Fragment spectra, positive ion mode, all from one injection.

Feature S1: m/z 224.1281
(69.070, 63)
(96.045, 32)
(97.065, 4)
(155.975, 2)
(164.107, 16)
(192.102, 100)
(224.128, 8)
The ion is C12H18NO3+. (p = 0.99). Eluted at 4.5 min.
Annotated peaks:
  69.070 C5H9+
  96.045 C5H6NO+
  97.065 C6H9O+
  164.107 C10H14NO+ loss of C2H4O2
  192.102 C11H14NO2+ loss of CH4O
  224.128 C12H18NO3+ precursor

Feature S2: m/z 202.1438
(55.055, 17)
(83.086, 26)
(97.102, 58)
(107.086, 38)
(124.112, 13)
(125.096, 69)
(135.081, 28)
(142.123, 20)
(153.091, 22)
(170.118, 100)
Likely formula C10H19NO3 ([M+H]+, ion C10H20NO3+). Class: Fatty Acyls. (p = 0.99). Eluted at 4.8 min.
Candidates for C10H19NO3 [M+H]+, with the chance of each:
  methyl 9-amino-9-oxononanoate, COC(=O)CCCCCCCC(N)=O (0.42)
  10-amino-10-oxodecanoic acid, NC(=O)CCCCCCCCC(=O)O (0.03)
  8-amino-3,6-dimethyl-8-oxooctanoic acid, CC(CCC(C)CC(=O)O)CC(N)=O (0.03)
  none of these (0.52)
Annotated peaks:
  55.055 C4H7+
  83.086 C6H11+
  97.102 C7H13+
  107.086 C8H11+ loss of C2H9NO3
  124.112 C8H14N+ loss of C2H6O3
  125.096 C8H13O+ loss of C2H7NO2
  135.081 C9H11O+ loss of CH9NO2
  142.123 C8H16NO+ loss of C2H4O2
  153.091 C9H13O2+ loss of CH7NO
  170.118 C9H16NO2+ loss of CH4O

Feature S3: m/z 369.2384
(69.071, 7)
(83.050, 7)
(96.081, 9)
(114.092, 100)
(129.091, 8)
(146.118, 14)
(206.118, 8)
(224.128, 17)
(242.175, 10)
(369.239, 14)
The ion is C19H33N2O5+. Class: Fatty Acyls. (p = 1.00). Eluted at 5.2 min.
Annotated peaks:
  69.071 C5H9+
  83.050 C5H7O+
  96.081 C6H10N+
  114.092 C6H12NO+
  129.091 C7H13O2+
  146.118 C7H16NO2+
  206.118 C12H16NO2+
  224.128 C12H18NO3+
  242.175 C13H24NO3+
  369.239 C19H33N2O5+ precursor

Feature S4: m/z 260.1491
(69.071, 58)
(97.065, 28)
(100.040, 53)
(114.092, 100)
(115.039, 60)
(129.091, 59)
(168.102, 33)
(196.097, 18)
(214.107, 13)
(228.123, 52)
The ion is C12H22NO5+. Class: Fatty Acyls. (p = 1.00). Eluted at 4.4 min.
Annotated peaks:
  69.071 C5H9+
  97.065 C6H9O+
  100.040 C4H6NO2+
  114.092 C6H12NO+
  115.039 C5H7O3+
  129.091 C7H13O2+
  168.102 C9H14NO2+ loss of C3H8O3
  196.097 C10H14NO3+ loss of C2H8O2
  214.107 C10H16NO4+ loss of C2H6O
  228.123 C11H18NO4+ loss of CH4O

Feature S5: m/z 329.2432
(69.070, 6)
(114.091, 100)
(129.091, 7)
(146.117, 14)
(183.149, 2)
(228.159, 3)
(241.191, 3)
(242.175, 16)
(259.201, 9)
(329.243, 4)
Likely formula C17H32N2O4 ([M+H]+, ion C17H33N2O4+). Class: Fatty Acyls. (p = 0.98). Eluted at 5.3 min.
Candidates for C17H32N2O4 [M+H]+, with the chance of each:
  methyl 6-[6-(butanoylamino)hexanoylamino]hexanoate, CCCC(=O)NCCCCCC(=O)NCCCCCC(=O)OC (0.30)
  none of these (0.70)
Annotated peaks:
  69.070 C5H9+
  114.091 C6H12NO+
  129.091 C7H13O2+
  146.117 C7H16NO2+
  242.175 C13H24NO3+ loss of C4H9NO
  259.201 C13H27N2O3+ loss of C4H6O
  329.243 C17H33N2O4+ precursor

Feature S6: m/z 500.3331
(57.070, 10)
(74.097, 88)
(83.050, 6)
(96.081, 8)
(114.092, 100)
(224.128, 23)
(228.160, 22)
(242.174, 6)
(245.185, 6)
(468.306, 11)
Likely formula C25H45N3O7 ([M+H]+, ion C25H46N3O7+). Class: Fatty Acyls. (p = 0.96). Eluted at 5.2 min.
Annotated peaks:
  57.070 C4H9+
  74.097 C4H12N+
  83.050 C5H7O+
  96.081 C6H10N+
  114.092 C6H12NO+
  224.128 C12H18NO3+
  228.160 C12H22NO3+

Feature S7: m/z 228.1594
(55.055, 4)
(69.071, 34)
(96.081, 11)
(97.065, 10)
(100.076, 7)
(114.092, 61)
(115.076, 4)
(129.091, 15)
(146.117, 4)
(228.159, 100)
The ion is C12H22NO3+. (p = 1.00). Eluted at 4.2 min.
Annotated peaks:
  55.055 C4H7+
  69.071 C5H9+
  96.081 C6H10N+
  97.065 C6H9O+
  100.076 C5H10NO+
  114.092 C6H12NO+
  115.076 C6H11O2+
  129.091 C7H13O2+ loss of C5H9NO
  146.117 C7H16NO2+ loss of C5H6O
  228.159 C12H22NO3+ precursor

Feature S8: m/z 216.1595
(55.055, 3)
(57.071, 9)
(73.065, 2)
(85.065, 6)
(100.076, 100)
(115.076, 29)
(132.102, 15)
Level 3: related to the [M+H]+ ion of Val-C5:0, CCCCC(=O)NC(C(=O)O)C(C)C, with +CH2 (+14.0157 Da). Formula C11H21NO3, [M+H]+. Likely change: one more CH2 (methylated form or homolog). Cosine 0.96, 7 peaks. Eluted at 5.1 min.
Annotated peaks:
  57.071 C4H9+
  73.065 C4H9O+
  85.065 C5H9O+
  100.076 C5H10NO+
  115.076 C6H11O2+
  132.102 C6H14NO2+ loss of C5H8O

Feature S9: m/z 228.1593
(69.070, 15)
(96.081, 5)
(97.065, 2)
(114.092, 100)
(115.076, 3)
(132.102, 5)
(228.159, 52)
The ion is C12H22NO3+. (p = 1.00). Eluted at 5.0 min.
Annotated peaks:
  69.070 C5H9+
  96.081 C6H10N+
  114.092 C6H12NO+
  132.102 C6H14NO2+ loss of C6H8O
  228.159 C12H22NO3+ precursor

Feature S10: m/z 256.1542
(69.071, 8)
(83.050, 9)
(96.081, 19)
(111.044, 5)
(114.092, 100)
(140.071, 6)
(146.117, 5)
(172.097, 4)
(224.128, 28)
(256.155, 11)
The ion is C13H22NO4+. (p = 0.99). Eluted at 4.8 min.
Annotated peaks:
  69.071 C5H9+
  83.050 C5H7O+
  96.081 C6H10N+
  111.044 C6H7O2+
  114.092 C6H12NO+
  140.071 C7H10NO2+
  146.117 C7H16NO2+
  224.128 C12H18NO3+ loss of CH4O
  256.155 C13H22NO4+ precursor

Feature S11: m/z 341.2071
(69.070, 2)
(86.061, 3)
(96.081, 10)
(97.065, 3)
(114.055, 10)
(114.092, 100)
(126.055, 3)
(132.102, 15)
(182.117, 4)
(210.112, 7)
Likely formula C17H28N2O5 ([M+H]+, ion C17H29N2O5+). (p = 0.88). Eluted at 4.5 min.
Candidates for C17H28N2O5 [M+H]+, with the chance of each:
  CC1CC(=O)N(CCCCCC(=O)NCCCCCC(=O)O)C1=O (in silico) (0.14)
  none of these (0.86)
Annotated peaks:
  96.081 C6H10N+
  114.055 C5H8NO2+
  114.092 C6H12NO+
  132.102 C6H14NO2+
  182.117 C10H16NO2+
  210.112 C11H16NO3+

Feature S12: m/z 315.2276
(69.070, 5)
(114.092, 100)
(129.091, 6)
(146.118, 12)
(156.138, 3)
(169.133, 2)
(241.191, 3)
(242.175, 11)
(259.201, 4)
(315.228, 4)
Likely formula C16H30N2O4 ([M+H]+, ion C16H31N2O4+). Class: Fatty Acyls. (p = 0.98). Eluted at 4.8 min.
Candidates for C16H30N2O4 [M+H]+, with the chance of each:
  CCC(=O)NCCCCCC(=O)NCCCCCC(=O)OC (in silico) (0.13)
  none of these (0.87)
Annotated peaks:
  69.070 C5H9+
  114.092 C6H12NO+
  129.091 C7H13O2+
  146.118 C7H16NO2+
  242.175 C13H24NO3+ loss of C3H7NO
  259.201 C13H27N2O3+ loss of C3H4O
  315.228 C16H31N2O4+ precursor

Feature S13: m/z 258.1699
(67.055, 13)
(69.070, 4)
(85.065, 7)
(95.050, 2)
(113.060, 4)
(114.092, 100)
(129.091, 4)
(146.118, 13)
The ion is C13H24NO4+. Class: Fatty Acyls. (p = 1.00). Eluted at 4.3 min.
Annotated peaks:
  67.055 C5H7+
  85.065 C5H9O+
  114.092 C6H12NO+
  146.118 C7H16NO2+

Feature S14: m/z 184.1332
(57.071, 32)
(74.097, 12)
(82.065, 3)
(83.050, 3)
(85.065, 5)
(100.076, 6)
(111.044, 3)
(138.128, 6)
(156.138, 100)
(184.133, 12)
The ion is C10H18NO2+. May be an in-source fragment. (p = 1.00). Eluted at 5.2 min.
Annotated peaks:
  57.071 C4H9+
  74.097 C4H12N+
  85.065 C5H9O+ loss of C5H9NO
  100.076 C5H10NO+ loss of C5H8O
  138.128 C9H16N+ loss of CH2O2
  156.138 C9H18NO+ loss of CO
  184.133 C10H18NO2+ precursor

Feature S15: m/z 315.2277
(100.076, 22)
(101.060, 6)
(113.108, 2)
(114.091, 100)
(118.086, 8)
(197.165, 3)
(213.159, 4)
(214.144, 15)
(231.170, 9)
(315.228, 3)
Likely formula C16H30N2O4 ([M+H]+, ion C16H31N2O4+). Class: Fatty Acyls. (p = 0.99). Eluted at 4.5 min.
Annotated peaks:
  100.076 C5H10NO+
  101.060 C5H9O2+
  114.091 C6H12NO+
  118.086 C5H12NO2+
  214.144 C11H20NO3+
  231.170 C11H23N2O3+ loss of C5H8O
  315.228 C16H31N2O4+ precursor

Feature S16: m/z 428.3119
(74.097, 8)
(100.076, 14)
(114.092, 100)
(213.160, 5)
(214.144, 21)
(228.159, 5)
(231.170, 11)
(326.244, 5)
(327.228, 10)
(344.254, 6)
Likely formula C22H41N3O5 ([M+H]+, ion C22H42N3O5+). Class: Fatty Acyls. (p = 0.93). Eluted at 4.9 min.
Annotated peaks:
  74.097 C4H12N+
  100.076 C5H10NO+
  114.092 C6H12NO+
  213.160 C11H21N2O2+
  214.144 C11H20NO3+
  228.159 C12H22NO3+
  231.170 C11H23N2O3+
  326.244 C17H32N3O3+
  344.254 C17H34N3O4+ loss of C5H8O

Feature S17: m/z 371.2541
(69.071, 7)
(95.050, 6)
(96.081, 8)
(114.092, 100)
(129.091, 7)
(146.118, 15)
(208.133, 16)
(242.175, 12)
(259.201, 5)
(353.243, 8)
Likely formula C19H34N2O5 ([M+H]+, ion C19H35N2O5+). Class: Fatty Acyls. (p = 0.90). Eluted at 4.8 min.
Annotated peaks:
  69.071 C5H9+
  95.050 C6H7O+
  96.081 C6H10N+
  114.092 C6H12NO+
  129.091 C7H13O2+
  146.118 C7H16NO2+
  208.133 C12H18NO2+
  242.175 C13H24NO3+
  259.201 C13H27N2O3+
  353.243 C19H33N2O4+ loss of H2O

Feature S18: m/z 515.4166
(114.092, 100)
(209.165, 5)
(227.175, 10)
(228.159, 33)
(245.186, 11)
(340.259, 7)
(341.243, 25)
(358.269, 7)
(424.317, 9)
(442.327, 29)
Unknown. Eluted at 5.3 min.

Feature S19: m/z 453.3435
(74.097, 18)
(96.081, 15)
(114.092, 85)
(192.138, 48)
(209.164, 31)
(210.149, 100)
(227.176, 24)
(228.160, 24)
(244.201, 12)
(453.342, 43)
The ion is C24H45N4O4+. (p = 1.00). Eluted at 4.7 min.
Annotated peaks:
  74.097 C4H12N+
  96.081 C6H10N+
  114.092 C6H12NO+
  192.138 C12H18NO+
  210.149 C12H20NO2+
  227.176 C12H23N2O2+
  228.160 C12H22NO3+
  453.342 C24H45N4O4+ precursor

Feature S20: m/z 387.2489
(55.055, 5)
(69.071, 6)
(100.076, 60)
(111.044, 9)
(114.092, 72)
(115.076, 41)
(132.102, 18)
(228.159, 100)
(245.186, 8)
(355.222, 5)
Likely formula C19H34N2O6 ([M+H]+, ion C19H35N2O6+). (p = 1.00). Eluted at 5.2 min.
Annotated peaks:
  55.055 C4H7+
  69.071 C5H9+
  100.076 C5H10NO+
  111.044 C6H7O2+
  114.092 C6H12NO+
  115.076 C6H11O2+
  132.102 C6H14NO2+
  228.159 C12H22NO3+
  245.186 C12H25N2O3+

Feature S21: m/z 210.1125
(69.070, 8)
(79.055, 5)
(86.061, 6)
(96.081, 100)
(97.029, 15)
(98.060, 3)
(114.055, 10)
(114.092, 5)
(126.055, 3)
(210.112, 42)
The ion is C11H16NO3+. (p = 0.99). Eluted at 4.9 min.
Annotated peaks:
  69.070 C5H9+
  79.055 C6H7+
  86.061 C4H8NO+
  96.081 C6H10N+
  97.029 C5H5O2+
  114.055 C5H8NO2+ loss of C6H8O
  114.092 C6H12NO+ loss of C5H4O2
  210.112 C11H16NO3+ precursor

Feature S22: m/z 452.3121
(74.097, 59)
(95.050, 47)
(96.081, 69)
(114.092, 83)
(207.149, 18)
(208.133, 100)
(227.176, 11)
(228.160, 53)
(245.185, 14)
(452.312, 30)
The ion is C24H42N3O5+. (p = 0.97). Eluted at 5.1 min.
Annotated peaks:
  74.097 C4H12N+
  95.050 C6H7O+
  96.081 C6H10N+
  114.092 C6H12NO+
  207.149 C12H19N2O+
  208.133 C12H18NO2+
  227.176 C12H23N2O2+
  228.160 C12H22NO3+
  452.312 C24H42N3O5+ precursor

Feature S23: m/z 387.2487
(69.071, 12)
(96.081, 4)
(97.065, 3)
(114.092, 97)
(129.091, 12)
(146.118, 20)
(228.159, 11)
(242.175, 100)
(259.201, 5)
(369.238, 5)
Likely formula C19H34N2O6 ([M+H]+, ion C19H35N2O6+). Class: Fatty Acyls. (p = 1.00). Eluted at 4.8 min.
Candidates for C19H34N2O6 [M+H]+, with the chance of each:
  COC(=O)CCCCCNC(=O)CCCCCNC(=O)CCCCC(=O)O (in silico) (0.16)
  none of these (0.84)
Annotated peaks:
  69.071 C5H9+
  96.081 C6H10N+
  114.092 C6H12NO+
  129.091 C7H13O2+
  146.118 C7H16NO2+
  228.159 C12H22NO3+
  242.175 C13H24NO3+
  259.201 C13H27N2O3+
  369.238 C19H33N2O5+ loss of H2O

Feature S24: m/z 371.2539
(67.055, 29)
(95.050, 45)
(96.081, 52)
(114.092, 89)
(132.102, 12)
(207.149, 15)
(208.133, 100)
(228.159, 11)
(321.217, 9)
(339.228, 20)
Likely formula C19H34N2O5 ([M+H]+, ion C19H35N2O5+). (p = 0.94). Eluted at 4.7 min.
Annotated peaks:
  67.055 C5H7+
  95.050 C6H7O+
  96.081 C6H10N+
  114.092 C6H12NO+
  132.102 C6H14NO2+
  207.149 C12H19N2O+
  208.133 C12H18NO2+
  228.159 C12H22NO3+
  339.228 C18H31N2O4+ loss of CH4O

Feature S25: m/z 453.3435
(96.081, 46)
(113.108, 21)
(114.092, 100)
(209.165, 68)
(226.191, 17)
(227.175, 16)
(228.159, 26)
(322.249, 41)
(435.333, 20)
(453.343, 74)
The ion is C24H45N4O4+. Class: Lactams. (p = 0.99). Eluted at 4.3 min.
Annotated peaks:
  96.081 C6H10N+
  113.108 C6H13N2+
  114.092 C6H12NO+
  209.165 C12H21N2O+
  226.191 C12H24N3O+
  227.175 C12H23N2O2+
  228.159 C12H22NO3+
  435.333 C24H43N4O3+ loss of H2O
  453.343 C24H45N4O4+ precursor

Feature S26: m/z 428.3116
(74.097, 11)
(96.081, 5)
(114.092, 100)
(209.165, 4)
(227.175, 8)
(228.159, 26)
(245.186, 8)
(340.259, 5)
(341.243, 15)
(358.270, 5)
Likely formula C22H41N3O5 ([M+H]+, ion C22H42N3O5+). Class: Fatty Acyls. (p = 0.94). Eluted at 4.7 min.
Annotated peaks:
  74.097 C4H12N+
  96.081 C6H10N+
  114.092 C6H12NO+
  209.165 C12H21N2O+
  227.175 C12H23N2O2+
  228.159 C12H22NO3+
  245.186 C12H25N2O3+
  340.259 C18H34N3O3+ loss of C4H8O2

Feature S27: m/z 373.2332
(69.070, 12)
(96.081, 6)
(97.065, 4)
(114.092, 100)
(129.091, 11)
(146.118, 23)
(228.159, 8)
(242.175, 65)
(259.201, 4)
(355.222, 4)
Likely formula C18H32N2O6 ([M+H]+, ion C18H33N2O6+). Class: Fatty Acyls. (p = 1.00). Eluted at 4.5 min.
Candidates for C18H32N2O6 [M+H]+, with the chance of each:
  COC(=O)CCCCCNC(=O)CCCCCNC(=O)CCCC(=O)O (in silico) (0.18)
  none of these (0.82)
Annotated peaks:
  69.070 C5H9+
  96.081 C6H10N+
  97.065 C6H9O+
  114.092 C6H12NO+
  129.091 C7H13O2+
  146.118 C7H16NO2+
  228.159 C12H22NO3+
  242.175 C13H24NO3+
  259.201 C13H27N2O3+

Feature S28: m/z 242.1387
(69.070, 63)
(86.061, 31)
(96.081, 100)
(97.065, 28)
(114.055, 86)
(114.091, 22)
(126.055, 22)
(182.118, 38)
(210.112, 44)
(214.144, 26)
The ion is C12H20NO4+. Class: Fatty Acyls. (p = 1.00). Eluted at 4.9 min.
Annotated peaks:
  69.070 C5H9+
  86.061 C4H8NO+
  96.081 C6H10N+
  97.065 C6H9O+
  114.055 C5H8NO2+
  114.091 C6H12NO+
  126.055 C6H8NO2+
  182.118 C10H16NO2+ loss of C2H4O2
  210.112 C11H16NO3+ loss of CH4O
  214.144 C11H20NO3+ loss of CO

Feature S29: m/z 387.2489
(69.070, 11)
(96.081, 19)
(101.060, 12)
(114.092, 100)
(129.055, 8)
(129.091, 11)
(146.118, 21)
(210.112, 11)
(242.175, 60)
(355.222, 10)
Likely formula C19H34N2O6 ([M+H]+, ion C19H35N2O6+). Class: Fatty Acyls. (p = 0.98). Eluted at 5.3 min.
Candidates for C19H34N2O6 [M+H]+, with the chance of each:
  COC(=O)CCCCCNC(=O)CCCCCNC(=O)CCCCC(=O)O (in silico) (0.16)
  none of these (0.84)
Annotated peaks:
  69.070 C5H9+
  96.081 C6H10N+
  101.060 C5H9O2+
  114.092 C6H12NO+
  129.055 C6H9O3+
  129.091 C7H13O2+
  146.118 C7H16NO2+
  210.112 C11H16NO3+
  242.175 C13H24NO3+

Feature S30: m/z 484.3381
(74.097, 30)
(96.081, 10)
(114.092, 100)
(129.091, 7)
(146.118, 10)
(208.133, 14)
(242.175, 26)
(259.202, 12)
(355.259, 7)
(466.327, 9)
Likely formula C25H45N3O6 ([M+H]+, ion C25H46N3O6+). Class: Fatty Acyls. (p = 0.96). Eluted at 5.2 min.
Annotated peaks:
  74.097 C4H12N+
  96.081 C6H10N+
  114.092 C6H12NO+
  129.091 C7H13O2+
  146.118 C7H16NO2+
  208.133 C12H18NO2+
  242.175 C13H24NO3+
  259.202 C13H27N2O3+

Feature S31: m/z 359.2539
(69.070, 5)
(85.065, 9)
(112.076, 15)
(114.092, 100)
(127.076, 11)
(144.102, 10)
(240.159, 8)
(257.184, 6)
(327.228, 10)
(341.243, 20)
Likely formula C18H34N2O5 ([M+H]+, ion C18H35N2O5+). Class: Fatty Acyls. (p = 0.96). Eluted at 4.9 min.
Annotated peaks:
  69.070 C5H9+
  85.065 C5H9O+
  112.076 C6H10NO+
  114.092 C6H12NO+
  127.076 C7H11O2+
  144.102 C7H14NO2+
  327.228 C17H31N2O4+ loss of CH4O

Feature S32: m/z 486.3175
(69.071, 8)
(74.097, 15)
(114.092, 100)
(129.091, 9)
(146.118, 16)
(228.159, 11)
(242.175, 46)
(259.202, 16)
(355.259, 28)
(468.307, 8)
Likely formula C24H43N3O7 ([M+H]+, ion C24H44N3O7+). (p = 0.99). Eluted at 4.9 min.
Candidates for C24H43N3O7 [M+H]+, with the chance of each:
  COC(=O)CCCCCNC(=O)CCCCCNC(=O)CCCCCNC(=O)CCCC(=O)O (in silico) (0.16)
  O=C(O)CCCCCNC(=O)CCCCCNC(=O)CCCCCNC(=O)CCCCC(=O)O (0.05)
  none of these (0.79)
Annotated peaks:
  69.071 C5H9+
  74.097 C4H12N+
  114.092 C6H12NO+
  129.091 C7H13O2+
  146.118 C7H16NO2+
  228.159 C12H22NO3+
  242.175 C13H24NO3+
  259.202 C13H27N2O3+
  355.259 C19H35N2O4+
  468.307 C24H42N3O6+ loss of H2O

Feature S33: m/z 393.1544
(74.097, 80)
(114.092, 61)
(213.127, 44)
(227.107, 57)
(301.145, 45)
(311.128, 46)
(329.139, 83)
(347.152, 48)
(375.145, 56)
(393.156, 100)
Likely formula C20H24O8 ([M+H]+, ion C20H25O8+). (p = 0.91). Eluted at 4.8 min.
Annotated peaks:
  213.127 C15H17O+
  227.107 C15H15O2+
  301.145 C18H21O4+ loss of C2H4O4
  311.128 C19H19O4+ loss of CH6O4
  329.139 C19H21O5+ loss of CH2O2 + H2O
  375.145 C20H23O7+ loss of H2O
  393.156 C20H25O8+ precursor

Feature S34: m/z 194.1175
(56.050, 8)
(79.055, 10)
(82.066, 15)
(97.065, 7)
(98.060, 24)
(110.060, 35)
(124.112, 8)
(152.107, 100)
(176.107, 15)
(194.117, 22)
The ion is C11H16NO2+. (p = 1.00). Eluted at 5.4 min.
Annotated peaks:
  56.050 C3H6N+
  79.055 C6H7+
  82.066 C5H8N+
  97.065 C6H9O+ loss of C5H7NO
  98.060 C5H8NO+ loss of C6H8O
  110.060 C6H8NO+ loss of C5H8O
  124.112 C8H14N+ loss of C3H2O2
  152.107 C9H14NO+ loss of C2H2O
  176.107 C11H14NO+ loss of H2O
  194.117 C11H16NO2+ precursor

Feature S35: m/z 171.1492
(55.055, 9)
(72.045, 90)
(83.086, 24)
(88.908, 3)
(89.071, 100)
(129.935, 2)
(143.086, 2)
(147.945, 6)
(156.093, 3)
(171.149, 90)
Likely formula C9H18N2O ([M+H]+, ion C9H19N2O+). (p = 0.90). Eluted at 4.7 min.
Candidates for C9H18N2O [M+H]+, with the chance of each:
  3-Cyclohexyl-1,1-dimethylurea, CN(C)C(=O)NC1CCCCC1 (0.14)
  none of these (0.86)
Annotated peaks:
  55.055 C4H7+
  72.045 C3H6NO+ loss of C6H13N
  83.086 C6H11+ loss of C3H8N2O
  89.071 C3H9N2O+ loss of C6H10
  171.149 C9H19N2O+ precursor

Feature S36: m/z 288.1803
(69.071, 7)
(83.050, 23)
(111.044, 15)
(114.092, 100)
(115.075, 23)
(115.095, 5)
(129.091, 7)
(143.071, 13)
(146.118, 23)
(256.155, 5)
Likely formula C14H25NO5 ([M+H]+, ion C14H26NO5+). Class: Fatty Acyls. (p = 0.86). Eluted at 4.3 min.
Annotated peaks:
  69.071 C5H9+
  83.050 C5H7O+
  111.044 C6H7O2+
  114.092 C6H12NO+
  115.075 C6H11O2+
  129.091 C7H13O2+
  143.071 C7H11O3+
  146.118 C7H16NO2+
  256.155 C13H22NO4+ loss of CH4O

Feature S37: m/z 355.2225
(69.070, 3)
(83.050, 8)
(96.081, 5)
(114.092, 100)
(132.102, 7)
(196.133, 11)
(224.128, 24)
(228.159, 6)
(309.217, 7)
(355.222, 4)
The ion is C18H31N2O5+. Class: Fatty Acyls. (p = 0.99). Eluted at 4.9 min.
Annotated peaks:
  83.050 C5H7O+
  96.081 C6H10N+
  114.092 C6H12NO+
  132.102 C6H14NO2+
  196.133 C11H18NO2+
  224.128 C12H18NO3+
  228.159 C12H22NO3+
  355.222 C18H31N2O5+ precursor

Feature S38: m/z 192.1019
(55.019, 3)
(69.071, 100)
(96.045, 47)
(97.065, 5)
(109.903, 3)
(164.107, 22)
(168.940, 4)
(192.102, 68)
The ion is C11H14NO2+. (p = 0.99). Eluted at 4.6 min.
Annotated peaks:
  69.071 C5H9+
  96.045 C5H6NO+ loss of C6H8O
  97.065 C6H9O+ loss of C5H5NO
  164.107 C10H14NO+ loss of CO
  192.102 C11H14NO2+ precursor

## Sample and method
Source given for the study: environmental samples
Mass spectrometer: Q Exactive
Run details: depth: 5m; setting: shipboard incubation experiment; method: LC-MS/MS positive mode, Q Exactive; material: seawater dissolved organic matter (PPL extract); time: start (T0)
Data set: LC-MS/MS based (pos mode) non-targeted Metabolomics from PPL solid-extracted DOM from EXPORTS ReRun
